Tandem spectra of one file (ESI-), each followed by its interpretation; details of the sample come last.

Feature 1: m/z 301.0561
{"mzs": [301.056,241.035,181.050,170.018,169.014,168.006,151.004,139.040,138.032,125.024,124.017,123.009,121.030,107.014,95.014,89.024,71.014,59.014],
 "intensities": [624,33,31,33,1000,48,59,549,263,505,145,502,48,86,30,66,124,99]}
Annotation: Likely formula C12H14O9 ([M-H]-, ion C12H13O9-). Estimated probability 1.00. Collision energy 27.5.
Peaks:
59.014 = C2H3O2-
71.014 = C3H3O2-
89.024 = C3H5O3-
121.030 = C7H5O2-
124.017 = C6H4O3-•
125.024 = C6H5O3-
138.032 = C7H6O3-•
139.040 = C7H7O3-
169.014 = C7H5O5-
301.056 = C12H13O9- precursor

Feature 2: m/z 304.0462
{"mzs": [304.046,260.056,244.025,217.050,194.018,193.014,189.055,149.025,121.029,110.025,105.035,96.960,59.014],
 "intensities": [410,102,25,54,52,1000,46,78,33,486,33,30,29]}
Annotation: Tentative composition C14H10NO7-. Estimated probability 0.83. Collision energy 27.5.
Peaks:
110.025 = C5H4NO2-
149.025 = C8H5O3-
189.055 = C11H9O3-
193.014 = C9H5O5-
217.050 = C12H9O4- (C2HNO3 lost)
260.056 = C13H10NO5- (CO2 lost)
304.046 = C14H10NO7- precursor

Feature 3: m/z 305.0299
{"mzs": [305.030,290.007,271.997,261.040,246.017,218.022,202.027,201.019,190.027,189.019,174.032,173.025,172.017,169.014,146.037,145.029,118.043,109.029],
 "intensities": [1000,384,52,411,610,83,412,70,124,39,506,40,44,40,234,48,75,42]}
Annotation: Likely formula C14H10O8 ([M-H]-, ion C14H9O8-). Estimated probability 1.00. Collision energy 27.5.
Peaks:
109.029 = C6H5O2-
118.043 = C8H6O-•
145.029 = C9H5O2-
146.037 = C9H6O2-•
169.014 = C7H5O5-
174.032 = C10H6O3-•
190.027 = C10H6O4-•
202.027 = C11H6O4-•
218.022 = C11H6O5-•
261.040 = C13H9O6- (CO2 lost)
305.030 = C14H9O8- precursor

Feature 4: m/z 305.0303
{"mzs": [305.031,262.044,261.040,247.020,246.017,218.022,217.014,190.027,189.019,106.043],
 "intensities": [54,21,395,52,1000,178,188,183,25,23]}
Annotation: Likely formula C14H10O8 ([M-H]-, ion C14H9O8-). Estimated probability 0.99. Collision energy 27.5.
Peaks:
190.027 = C10H6O4-•
218.022 = C11H6O5-•
261.040 = C13H9O6- (CO2 lost)
305.031 = C14H9O8- precursor

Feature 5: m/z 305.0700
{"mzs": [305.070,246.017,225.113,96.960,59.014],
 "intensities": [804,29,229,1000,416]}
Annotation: Likely formula C12H18O7S ([M-H]-, ion C12H17O7S-). Estimated probability 1.00. Collision energy 27.5.
Peaks:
59.014 = C2H3O2-
96.960 = HO4S-
225.113 = C12H17O4- (SO3 lost)
305.070 = C12H17O7S- precursor
Ranked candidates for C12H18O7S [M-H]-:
30% Sulfo jasmonate, O=C(O)CC1CCC(=O)C1CC=CCCOS(=O)(=O)O
7% CC(C=CCC1C(=O)CCC1CC(=O)O)OS(=O)(=O)O
63% something else

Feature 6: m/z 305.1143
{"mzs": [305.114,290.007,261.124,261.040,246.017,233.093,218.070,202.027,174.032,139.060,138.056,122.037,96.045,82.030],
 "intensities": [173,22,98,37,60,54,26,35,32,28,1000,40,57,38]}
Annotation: Likely formula C15H18N2O5 ([M-H]-, ion C15H17N2O5-). Estimated probability 0.98. Collision energy 27.5.
Peaks:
96.045 = C5H6NO-
138.056 = C7H8NO2-
233.093 = C12H13N2O3- (C3H4O2 lost)
261.124 = C14H17N2O3- (CO2 lost)
305.114 = C15H17N2O5- precursor

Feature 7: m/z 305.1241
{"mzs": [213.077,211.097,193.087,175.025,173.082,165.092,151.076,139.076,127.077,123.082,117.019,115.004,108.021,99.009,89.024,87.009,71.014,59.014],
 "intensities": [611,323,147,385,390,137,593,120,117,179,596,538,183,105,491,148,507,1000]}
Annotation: Likely formula C13H22O8 ([M-H]-, ion C13H21O8-). Estimated probability 0.85. Collision energy 27.5.
Peaks:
59.014 = C2H3O2-
71.014 = C3H3O2-
87.009 = C3H3O3-
89.024 = C3H5O3-
99.009 = C4H3O3-
108.021 = C6H4O2-•
115.004 = C4H3O4-
117.019 = C4H5O4-
123.082 = C8H11O-
127.077 = C7H11O2-
139.076 = C8H11O2-
151.076 = C9H11O2-
165.092 = C10H13O2-
173.082 = C8H13O4-
175.025 = C6H7O6-
193.087 = C11H13O3-
211.097 = C11H15O4- (C2H6O4 lost)
213.077 = C10H13O5- (C3H8O3 lost)

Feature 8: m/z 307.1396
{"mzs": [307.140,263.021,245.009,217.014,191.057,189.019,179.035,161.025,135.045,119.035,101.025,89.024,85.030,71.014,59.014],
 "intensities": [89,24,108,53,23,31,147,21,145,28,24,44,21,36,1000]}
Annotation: Likely formula C13H24O8 ([M-H]-, ion C13H23O8-). Likely class: Fatty Acyls. Estimated probability 0.97. Collision energy 27.5.
Peaks:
59.014 = C2H3O2-
89.024 = C3H5O3-
135.045 = C8H7O2-
307.140 = C13H23O8- precursor

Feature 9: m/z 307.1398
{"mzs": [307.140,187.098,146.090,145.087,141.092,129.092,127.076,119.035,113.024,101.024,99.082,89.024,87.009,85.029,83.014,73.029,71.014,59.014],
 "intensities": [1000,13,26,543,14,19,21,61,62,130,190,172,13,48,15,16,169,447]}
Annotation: Likely formula C13H24O8 ([M-H]-, ion C13H23O8-). Estimated probability 0.99. Collision energy 27.5.
Peaks:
59.014 = C2H3O2-
71.014 = C3H3O2-
85.029 = C4H5O2-
89.024 = C3H5O3-
99.082 = C6H11O-
101.024 = C4H5O3-
113.024 = C5H5O3-
119.035 = C4H7O4-
145.087 = C7H13O3-
307.140 = C13H23O8- precursor

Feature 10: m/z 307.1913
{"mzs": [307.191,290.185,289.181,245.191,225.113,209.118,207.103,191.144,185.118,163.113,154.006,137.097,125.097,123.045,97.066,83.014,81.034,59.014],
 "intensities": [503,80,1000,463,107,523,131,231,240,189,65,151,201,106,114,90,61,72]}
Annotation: Likely formula C18H28O4 ([M-H]-, ion C18H27O4-). Estimated probability 1.00. Collision energy 27.5.
Peaks:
59.014 = C2H3O2-
81.034 = C5H5O-
83.014 = C4H3O2-
97.066 = C6H9O-
123.045 = C7H7O2-
125.097 = C8H13O-
137.097 = C9H13O-
163.113 = C11H15O-
185.118 = C10H17O3-
191.144 = C13H19O-
207.103 = C12H15O3-
209.118 = C12H17O3- (C6H10O lost)
225.113 = C12H17O4- (C6H10 lost)
245.191 = C17H25O- (CH2O3 lost)
289.181 = C18H25O3- (H2O lost)
307.191 = C18H27O4- precursor

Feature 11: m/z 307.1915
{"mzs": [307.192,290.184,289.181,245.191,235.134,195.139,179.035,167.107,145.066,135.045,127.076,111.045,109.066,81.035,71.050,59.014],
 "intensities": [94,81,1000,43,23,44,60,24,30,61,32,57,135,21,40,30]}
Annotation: Likely formula C18H28O4 ([M-H]-, ion C18H27O4-). Estimated probability 1.00. Collision energy 27.5.
Peaks:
71.050 = C4H7O-
109.066 = C7H9O-
111.045 = C6H7O2-
135.045 = C8H7O2-
179.035 = C9H7O4-
195.139 = C12H19O2-
245.191 = C17H25O- (CH2O3 lost)
289.181 = C18H25O3- (H2O lost)
307.192 = C18H27O4- precursor
Ranked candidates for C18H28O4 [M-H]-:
22% 8-[2-oxo-5-[(E)-3-oxopent-1-enyl]cyclopentyl]octanoic acid, CCC(=O)C=CC1CCC(=O)C1CCCCCCCC(=O)O
78% something else

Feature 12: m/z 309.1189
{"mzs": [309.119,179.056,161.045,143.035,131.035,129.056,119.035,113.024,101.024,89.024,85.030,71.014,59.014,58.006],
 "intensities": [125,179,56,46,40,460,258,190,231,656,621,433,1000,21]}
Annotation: Likely formula C12H22O9 ([M-H]-, ion C12H21O9-). Estimated probability 0.98. Collision energy 27.5.
Peaks:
59.014 = C2H3O2-
71.014 = C3H3O2-
85.030 = C4H5O2-
89.024 = C3H5O3-
101.024 = C4H5O3-
113.024 = C5H5O3-
119.035 = C4H7O4-
129.056 = C6H9O3-
131.035 = C5H7O4-
143.035 = C6H7O4-
161.045 = C6H9O5-
179.056 = C6H11O6-
309.119 = C12H21O9- precursor

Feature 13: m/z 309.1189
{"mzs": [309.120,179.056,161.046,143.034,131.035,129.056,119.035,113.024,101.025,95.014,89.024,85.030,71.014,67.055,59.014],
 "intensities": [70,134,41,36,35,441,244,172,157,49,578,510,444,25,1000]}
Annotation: Ion formula C12H21O9-; adduct and structure open. Estimated probability 1.00. Collision energy 27.5.
Peaks:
59.014 = C2H3O2-
71.014 = C3H3O2-
85.030 = C4H5O2-
89.024 = C3H5O3-
95.014 = C5H3O2-
101.025 = C4H5O3-
113.024 = C5H5O3-
119.035 = C4H7O4-
129.056 = C6H9O3-
161.046 = C6H9O5-
179.056 = C6H11O6-
309.120 = C12H21O9- precursor

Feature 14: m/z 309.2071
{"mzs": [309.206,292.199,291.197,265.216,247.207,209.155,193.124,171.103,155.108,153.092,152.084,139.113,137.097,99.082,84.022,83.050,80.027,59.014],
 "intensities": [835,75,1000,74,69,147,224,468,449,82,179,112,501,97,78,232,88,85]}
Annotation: Ion formula C18H29O4-; adduct and structure open. Estimated probability 1.00. Collision energy 27.5.
Peaks:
59.014 = C2H3O2-
83.050 = C5H7O-
99.082 = C6H11O-
137.097 = C9H13O-
139.113 = C9H15O-
152.084 = C9H12O2-•
153.092 = C9H13O2-
155.108 = C9H15O2-
171.103 = C9H15O3-
193.124 = C12H17O2-
209.155 = C13H21O2-
247.207 = C17H27O- (CH2O3 lost)
291.197 = C18H27O3- (H2O lost)
309.206 = C18H29O4- precursor

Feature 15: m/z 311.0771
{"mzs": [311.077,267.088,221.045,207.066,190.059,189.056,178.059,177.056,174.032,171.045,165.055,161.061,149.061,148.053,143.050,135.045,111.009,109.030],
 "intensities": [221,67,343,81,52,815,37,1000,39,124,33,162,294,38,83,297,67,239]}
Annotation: Likely formula C14H16O8 ([M-H]-, ion C14H15O8-). Estimated probability 0.96. Collision energy 27.5.
Peaks:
109.030 = C6H5O2-
111.009 = C5H3O3-
135.045 = C8H7O2-
143.050 = C10H7O-
149.061 = C9H9O2-
161.061 = C10H9O2-
171.045 = C11H7O2-
177.056 = C10H9O3-
189.056 = C11H9O3-
207.066 = C11H11O4-
221.045 = C11H9O5- (C3H6O3 lost)
267.088 = C13H15O6- (CO2 lost)
311.077 = C14H15O8- precursor

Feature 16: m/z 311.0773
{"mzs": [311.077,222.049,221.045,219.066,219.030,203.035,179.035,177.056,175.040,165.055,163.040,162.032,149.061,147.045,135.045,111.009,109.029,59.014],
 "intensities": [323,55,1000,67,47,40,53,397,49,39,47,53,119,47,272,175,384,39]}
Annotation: Level 4: C14H16O8 | [M-H]-. Collision energy 27.5.
Peaks:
109.029 = C6H5O2-
111.009 = C5H3O3-
135.045 = C8H7O2-
147.045 = C9H7O2-
149.061 = C9H9O2-
163.040 = C9H7O3-
175.040 = C10H7O3-
177.056 = C10H9O3-
179.035 = C9H7O4-
203.035 = C11H7O4-
219.030 = C11H7O5- (C3H8O3 lost)
219.066 = C12H11O4- (C2H4O4 lost)
221.045 = C11H9O5- (C3H6O3 lost)
311.077 = C14H15O8- precursor

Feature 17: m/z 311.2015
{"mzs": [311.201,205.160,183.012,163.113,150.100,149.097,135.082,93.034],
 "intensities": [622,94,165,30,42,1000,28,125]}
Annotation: Likely formula C21H28O2 ([M-H]-, ion C21H27O2-). Likely class: Benzene and substituted derivatives. Estimated probability 0.97. Collision energy 27.5.
Peaks:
93.034 = C6H5O-
149.097 = C10H13O-
205.160 = C14H21O-
311.201 = C21H27O2- precursor
Ranked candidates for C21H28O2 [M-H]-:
13% 4-tert-butyl-2-[(5-tert-butyl-2-hydroxyphenyl)methyl]phenol, CC(C)(C)c1ccc(O)c(Cc2cc(C(C)(C)C)ccc2O)c1
9% Cc1ccc(C(C)C)c(O)c1Cc1c(C)ccc(C(C)C)c1O
5% 2-tert-butyl-6-[(3-tert-butyl-2-hydroxyphenyl)methyl]phenol, CC(C)(C)c1cccc(Cc2cccc(C(C)(C)C)c2O)c1O
4% 4-butan-2-yl-2-[(5-butan-2-yl-2-hydroxyphenyl)methyl]phenol, CCC(C)c1ccc(O)c(Cc2cc(C(C)CC)ccc2O)c1
3% Cc1cc(Cc2cc(C)c(C(C)C)cc2O)c(O)cc1C(C)C
66% something else

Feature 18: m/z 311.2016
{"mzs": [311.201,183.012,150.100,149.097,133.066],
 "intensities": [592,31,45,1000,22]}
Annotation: Likely formula C21H28O2 ([M-H]-, ion C21H27O2-). Estimated probability 1.00. Collision energy 27.5.
Peaks:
149.097 = C10H13O-
311.201 = C21H27O2- precursor
Ranked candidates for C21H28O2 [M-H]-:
13% 4-tert-butyl-2-[(5-tert-butyl-2-hydroxyphenyl)methyl]phenol, CC(C)(C)c1ccc(O)c(Cc2cc(C(C)(C)C)ccc2O)c1
9% Cc1ccc(C(C)C)c(O)c1Cc1c(C)ccc(C(C)C)c1O
5% 2-tert-butyl-6-[(3-tert-butyl-2-hydroxyphenyl)methyl]phenol, CC(C)(C)c1cccc(Cc2cccc(C(C)(C)C)c2O)c1O
4% 4-butan-2-yl-2-[(5-butan-2-yl-2-hydroxyphenyl)methyl]phenol, CCC(C)c1ccc(O)c(Cc2cc(C(C)CC)ccc2O)c1
3% Cc1cc(Cc2cc(C)c(C(C)C)cc2O)c(O)cc1C(C)C
66% something else

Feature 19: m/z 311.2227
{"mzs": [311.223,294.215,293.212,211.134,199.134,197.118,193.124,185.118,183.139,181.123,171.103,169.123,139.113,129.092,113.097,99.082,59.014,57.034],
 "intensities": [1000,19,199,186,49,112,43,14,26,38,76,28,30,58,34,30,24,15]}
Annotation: Ion formula C18H31O4-; adduct and structure open. Estimated probability 1.00. Collision energy 27.5.
Peaks:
57.034 = C3H5O-
59.014 = C2H3O2-
99.082 = C6H11O-
113.097 = C7H13O-
129.092 = C7H13O2-
139.113 = C9H15O-
169.123 = C10H17O2-
171.103 = C9H15O3-
181.123 = C11H17O2-
183.139 = C11H19O2-
185.118 = C10H17O3-
193.124 = C12H17O2-
197.118 = C11H17O3-
199.134 = C11H19O3-
211.134 = C12H19O3-
293.212 = C18H29O3- (H2O lost)
311.223 = C18H31O4- precursor

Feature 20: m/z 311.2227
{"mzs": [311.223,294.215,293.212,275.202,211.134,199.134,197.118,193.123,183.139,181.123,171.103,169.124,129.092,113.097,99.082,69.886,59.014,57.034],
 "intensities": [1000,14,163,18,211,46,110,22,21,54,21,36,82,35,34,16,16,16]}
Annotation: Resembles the [M-H]- spectrum of FA 18:2;O (m/z 295.2279); the precursor differs by +O. (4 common, 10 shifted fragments) Ion C18H31O4-, neutral C18H32O4. Treat the relationship as a lead only. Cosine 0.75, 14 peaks. Collision energy 27.5.
Peaks:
113.097 = C7H13O-
129.092 = C7H13O2-
169.124 = C10H17O2-
171.103 = C9H15O3-
181.123 = C11H17O2-
183.139 = C11H19O2-
193.123 = C12H17O2-
197.118 = C11H17O3-
199.134 = C11H19O3-
211.134 = C12H19O3-
275.202 = C18H27O2- (2 H2O lost)
293.212 = C18H29O3- (H2O lost)
311.223 = C18H31O4- precursor

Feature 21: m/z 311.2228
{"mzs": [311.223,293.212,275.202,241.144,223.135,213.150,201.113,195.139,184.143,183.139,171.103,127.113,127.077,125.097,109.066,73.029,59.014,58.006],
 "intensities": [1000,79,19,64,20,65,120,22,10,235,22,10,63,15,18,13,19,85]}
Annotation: Ion formula C18H31O4-; adduct and structure open. Estimated probability 1.00. Collision energy 27.5.
Peaks:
59.014 = C2H3O2-
73.029 = C3H5O2-
109.066 = C7H9O-
125.097 = C8H13O-
127.077 = C7H11O2-
127.113 = C8H15O-
171.103 = C9H15O3-
183.139 = C11H19O2-
195.139 = C12H19O2-
201.113 = C10H17O4-
213.150 = C12H21O3- (C6H10O lost)
223.135 = C13H19O3- (C5H12O lost)
241.144 = C13H21O4- (C5H10 lost)
275.202 = C18H27O2- (2 H2O lost)
293.212 = C18H29O3- (H2O lost)
311.223 = C18H31O4- precursor

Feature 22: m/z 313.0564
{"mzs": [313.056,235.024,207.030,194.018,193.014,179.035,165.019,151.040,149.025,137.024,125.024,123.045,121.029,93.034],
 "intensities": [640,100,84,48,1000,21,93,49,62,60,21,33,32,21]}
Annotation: Likely formula C13H14O9 ([M-H]-, ion C13H13O9-). Likely class: Benzene and substituted derivatives. Estimated probability 1.00. Collision energy 27.5.
Peaks:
137.024 = C7H5O3-
149.025 = C8H5O3-
151.040 = C8H7O3-
165.019 = C8H5O4-
193.014 = C9H5O5-
207.030 = C10H7O5-
235.024 = C11H7O6- (C2H6O3 lost)
313.056 = C13H13O9- precursor
Ranked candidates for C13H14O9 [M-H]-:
15% Norbergenin, O=C1OC2C(OC(CO)C(O)C2O)c2c1cc(O)c(O)c2O
85% something else

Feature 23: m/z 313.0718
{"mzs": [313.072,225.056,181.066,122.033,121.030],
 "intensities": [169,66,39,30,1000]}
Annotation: Likely formula C17H14O6 ([M-H]-, ion C17H13O6-). Estimated probability 0.98. Collision energy 27.5.
Peaks:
121.030 = C7H5O2-
225.056 = C14H9O3- (C3H4O3 lost)
313.072 = C17H13O6- precursor

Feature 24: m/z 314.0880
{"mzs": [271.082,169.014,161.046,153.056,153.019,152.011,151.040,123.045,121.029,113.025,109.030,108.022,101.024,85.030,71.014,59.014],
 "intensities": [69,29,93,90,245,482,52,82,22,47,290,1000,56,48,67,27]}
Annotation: Likely formula C13H17NO8 ([M-H]-, ion C13H16NO8-). Estimated probability 0.94. Collision energy 27.5.
Peaks:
71.014 = C3H3O2-
85.030 = C4H5O2-
101.024 = C4H5O3-
108.022 = C6H4O2-•
109.030 = C6H5O2-
113.025 = C5H5O3-
123.045 = C7H7O2-
151.040 = C8H7O3-
152.011 = C7H4O4-•
153.019 = C7H5O4-
153.056 = C8H9O3-
161.046 = C6H9O5-
271.082 = C12H15O7- (HNCO lost)
Ranked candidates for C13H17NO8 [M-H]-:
12% NC(=O)c1cc(OC2OC(CO)C(O)C(O)C2O)ccc1O
4% NC(=O)Oc1ccc(OC2OC(CO)C(O)C(O)C2O)cc1 (in silico)
84% something else

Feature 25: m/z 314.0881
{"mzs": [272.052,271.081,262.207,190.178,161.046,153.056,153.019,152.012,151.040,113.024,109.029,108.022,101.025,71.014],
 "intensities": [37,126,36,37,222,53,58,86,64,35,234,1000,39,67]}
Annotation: Likely formula C13H17NO8 ([M-H]-, ion C13H16NO8-). Estimated probability 0.95. Collision energy 27.5.
Peaks:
71.014 = C3H3O2-
108.022 = C6H4O2-•
109.029 = C6H5O2-
151.040 = C8H7O3-
153.019 = C7H5O4-
153.056 = C8H9O3-
161.046 = C6H9O5-
Ranked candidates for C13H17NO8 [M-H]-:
12% NC(=O)c1cc(OC2OC(CO)C(O)C(O)C2O)ccc1O
4% NC(=O)Oc1ccc(OC2OC(CO)C(O)C(O)C2O)cc1 (in silico)
84% something else

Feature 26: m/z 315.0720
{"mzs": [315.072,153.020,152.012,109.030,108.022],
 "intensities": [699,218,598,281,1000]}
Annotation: Likely formula C13H16O9 ([M-H]-, ion C13H15O9-). Estimated probability 1.00. Collision energy 27.5.
Peaks:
108.022 = C6H4O2-•
109.030 = C6H5O2-
152.012 = C7H4O4-•
153.020 = C7H5O4-
315.072 = C13H15O9- precursor
Ranked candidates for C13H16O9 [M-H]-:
15% gentisic acid 5-O-beta-glucoside, O=C(O)c1cc(OC2OC(CO)C(O)C(O)C2O)ccc1O
4% Protocatechuic acid 4-O-beta-glucoside, O=C(O)c1ccc(OC2OC(CO)C(O)C(O)C2O)c(O)c1
3% 2,3-dihydroxybenzoic acid 3-O-glucoside, O=C(O)c1cccc(OC2OC(CO)C(O)C(O)C2O)c1O
3% 2,5-dihydroxybenzoic acid 2-O-glucoside, O=C(O)c1cc(O)ccc1OC1OC(CO)C(O)C(O)C1O
75% something else

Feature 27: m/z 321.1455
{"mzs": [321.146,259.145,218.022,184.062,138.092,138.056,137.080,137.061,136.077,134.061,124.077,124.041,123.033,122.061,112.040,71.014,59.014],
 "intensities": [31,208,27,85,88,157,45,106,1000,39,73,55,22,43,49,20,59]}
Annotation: Likely formula C16H22N2O5 ([M-H]-, ion C16H21N2O5-). Estimated probability 0.87. Collision energy 27.5.
Peaks:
59.014 = C2H3O2-
112.040 = C5H6NO2-
122.061 = C7H8NO-
124.041 = C6H6NO2-
124.077 = C7H10NO-
136.077 = C8H10NO-
137.061 = C8H9O2-
138.056 = C7H8NO2-
138.092 = C8H12NO-
184.062 = C8H10NO4-
259.145 = C15H19N2O2- (CH2O3 lost)
321.146 = C16H21N2O5- precursor

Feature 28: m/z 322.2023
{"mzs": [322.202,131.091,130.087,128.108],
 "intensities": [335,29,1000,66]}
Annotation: Likely formula C18H29NO4 ([M-H]-, ion C18H28NO4-). Estimated probability 0.98. Collision energy 27.5.
Peaks:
128.108 = C7H14NO-
130.087 = C6H12NO2-
322.202 = C18H28NO4- precursor
Ranked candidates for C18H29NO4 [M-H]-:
30% JA-L-Ile, CCC=CCC1C(=O)CCC1CC(=O)NC(C(=O)O)C(C)CC
13% CCC=CCC1C(=O)CCC1CC(=O)NC(CC(C)C)C(=O)O
57% something else

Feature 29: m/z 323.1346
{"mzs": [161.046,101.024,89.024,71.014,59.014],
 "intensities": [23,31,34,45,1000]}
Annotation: Ion formula C13H23O9-; adduct and structure open. Estimated probability 1.00. Collision energy 27.5.
Peaks:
59.014 = C2H3O2-
71.014 = C3H3O2-

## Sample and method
Organism listed for the study: Bergenia purpurascens
Instrument: Q Exactive
Title: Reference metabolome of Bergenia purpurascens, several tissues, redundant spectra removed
